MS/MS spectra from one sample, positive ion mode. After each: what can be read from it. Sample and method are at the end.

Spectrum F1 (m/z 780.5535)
184.073 23 C5H15NO4P+
719.568 1
730.536 4 C40H77NO8P+ loss of C4H2
754.537 27 C42H77NO8P+ loss of C2H2
780.551 100 precursor
Assignment: C44H79NO8P+; most likely C44H78NO8P as [M+H]+. No structure assigned. Estimated probability 0.95. Eluted at 341 s.

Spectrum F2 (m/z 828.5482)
623.502 1
645.484 13
769.476 13 C43H71NaO8P+ loss of C3H9N
825.895 1
828.551 100 precursor
Assignment: C46H80NNaO8P+; most likely C46H80NO8P as [M+Na]+. No structure assigned. Estimated probability 0.92. Eluted at 362 s.

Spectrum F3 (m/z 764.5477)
184.073 11 C5H15NO4P+
579.534 84 C37H71O4+ loss of C3H8NO6P
623.503 17
705.586 3
755.602 10
764.548 100 precursor
Assignment: C40H79NO10P+; most likely C40H78NO10P as [M+H]+. No structure assigned. Estimated probability 0.98. Eluted at 374 s.

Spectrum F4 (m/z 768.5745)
184.073 8 C5H15NO4P+
579.532 100 C37H71O4+ loss of C3H12NO6P
732.552 25 C40H79NO8P+ loss of 2 H2O
751.547 10 C40H80O10P+ loss of NH3
768.572 14 precursor
Assignment: Composition C40H83NO10P+; not identified further. Estimated probability 0.99. Eluted at 378 s.

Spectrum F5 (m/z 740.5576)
184.073 55 C5H15NO4P+
313.274 3 C19H37O3+
599.502 35 C39H67O4+ loss of C3H12NO3P
699.578 2
717.589 55
740.553 100 precursor
Assignment: ether phosphatidylcholine; PC O-34:4; C42H78NO7P; [M+H]+. Eluted at 381 s.

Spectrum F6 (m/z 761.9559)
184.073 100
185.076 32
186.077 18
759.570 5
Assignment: No confident match or formula. Eluted at 383 s.

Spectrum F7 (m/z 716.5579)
184.073 41 C5H15NO4P+
575.501 38 C37H67O4+ loss of C3H12NO3P
716.554 100 precursor
Assignment: ether phosphatidylcholine; PC O-32:2; C40H78NO7P; [M+H]+. Eluted at 401 s.

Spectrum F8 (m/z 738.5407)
184.072 2 C5H15NO4P+
203.179 2 C15H23+
269.224 2 C20H29+
280.299 2 C19H38N+
293.283 2 C20H37O+
361.273 40 C23H37O3+
378.276 24
484.282 3 C25H43NO6P+
580.539 1
597.520 11 C40H69O3+ loss of C2H8NO4P
738.540 100 precursor
Assignment: Composition C42H77NO7P+; not identified further. Likely class: Glycerophospholipids. Estimated probability 1.00. Eluted at 419 s.

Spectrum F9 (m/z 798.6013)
125.000 3
184.074 100 C5H15NO4P+
524.370 3
786.600 64
798.601 89 precursor
Assignment: Composition C45H85NO8P+; not identified further. Estimated probability 0.97. Eluted at 422 s.

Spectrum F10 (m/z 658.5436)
203.177 4
223.053 3
269.227 4 C20H29+
271.206 3
279.114 11
287.237 6 C20H31O+
311.259 4
335.177 6
335.260 5 C21H35O3+
337.274 46 C21H37O3+
339.290 8 C21H39O3+
361.274 7 C23H37O3+
573.489 18 C37H65O4+ loss of C4H7NO
591.495 3
605.314 100
608.323 29
608.524 6 C37H70NO5+ loss of C4H2
623.502 22 C41H67O4+ loss of H2O + NH3
641.514 21 C41H69O5+ loss of NH3
658.541 42 precursor
Assignment: Fragments are those of a diacylglycerol. Mass fits DG 18:2_20:4, C41H68O5, as [M+NH4]+. Eluted at 437 s.

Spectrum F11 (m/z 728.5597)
223.051 1
279.114 4 C15H20O3P+
307.299 2
335.177 1
337.274 44 C21H37O3+
339.289 3 C21H39O3+
390.277 1
392.293 20
460.281 3 C23H43NO6P+
587.539 12 C39H71O3+ loss of C2H8NO4P
605.314 15
728.559 100 precursor
Assignment: Composition C41H79NO7P+; not identified further. Estimated probability 0.99. Eluted at 447 s.

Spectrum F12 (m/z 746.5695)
184.073 100 C5H15NO4P+
605.551 97 C39H73O4+ loss of C2H8NO4P
Assignment: Composition C41H81NO8P+; not identified further. Likely class: Glycerophospholipids. Estimated probability 0.95. Eluted at 452 s.

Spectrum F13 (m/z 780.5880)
119.086 7 C9H11+
132.139 5
133.098 4
146.981 6
171.115 3
184.073 4 C5H15NO4P+
216.974 6
264.270 10
361.274 32 C23H37O3+
389.312 8
420.307 3
420.330 19
522.597 72 C36H76N+
597.488 4
639.559 6
721.476 9
780.594 100 precursor
Assignment: Composition C45H83NO7P+; not identified further. Likely class: Glycerophospholipids. Estimated probability 1.00. Eluted at 477 s.

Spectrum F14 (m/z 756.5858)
184.072 5 C5H15NO4P+
322.345 1
335.329 1 C23H43O+
337.273 30 C21H37O3+
420.322 16 C22H47NO4P+
460.281 2 C23H43NO6P+
615.569 10 C41H75O3+ loss of C2H8NO4P
738.580 1
756.585 100 precursor
Assignment: Composition C43H83NO7P+; not identified further. Estimated probability 1.00. Eluted at 481 s.

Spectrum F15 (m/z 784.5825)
184.073 30 C5H15NO4P+
647.456 28
722.714 4
758.568 100 C42H81NO8P+ loss of C2H2
766.583 8
766.665 8
784.584 69 precursor
Assignment: C44H83NO8P+; most likely C44H82NO8P as [M+H]+. No structure assigned. Likely class: Glycerophospholipids. Estimated probability 0.90. Eluted at 547 s.

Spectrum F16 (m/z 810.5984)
184.073 26 C5H15NO4P+
599.499 2
647.457 11
722.714 2
758.568 41 C42H81NO8P+ loss of C4H4
766.576 4 C44H81NO7P+ loss of C2H4O
766.669 3
784.583 54 C44H83NO8P+ loss of C2H2
810.600 100 precursor
Assignment: Lipid PC 38:4 (C46H84NO8P, [M+H]+); chains and positions are not fixed. Estimated probability 0.90. Eluted at 548 s.

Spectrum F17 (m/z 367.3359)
57.073 5
88.111 4
88.120 1
117.067 5
119.085 6 C9H11+
121.101 3 C9H13+
123.119 4
129.068 7
130.078 3 C10H10+•
131.084 7
133.100 24 C10H13+
135.114 3
137.133 4 C10H17+
143.085 2 C11H11+
145.102 22 C11H13+
147.115 10
149.135 8
151.148 3 C11H19+
157.094 6
159.116 15
161.132 5 C12H17+
163.149 3 C12H19+
171.117 7 C13H15+ loss of C14H28
173.133 7 C13H17+ loss of C14H26
175.152 3
185.129 4
187.149 9 C14H19+ loss of C13H24
193.192 2
199.147 3 C15H19+ loss of C12H24
213.163 3 C16H21+ loss of C11H22
233.227 3 C17H29+ loss of C10H14
247.239 3
255.207 6
280.094 10
350.317 1
367.334 100 precursor
Assignment: Composition C27H43+; not identified further. Estimated probability 0.99. Eluted at 549 s.

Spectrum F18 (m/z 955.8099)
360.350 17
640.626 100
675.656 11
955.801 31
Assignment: Unknown. Eluted at 551 s.

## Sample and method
Species: Homo sapiens
Study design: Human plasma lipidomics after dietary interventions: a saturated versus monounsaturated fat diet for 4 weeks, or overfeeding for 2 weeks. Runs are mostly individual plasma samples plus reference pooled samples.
Material: plasma
Project: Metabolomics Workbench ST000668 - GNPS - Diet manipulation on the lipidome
Tags: Metabolomics Workbench, ST000668, MS analysis
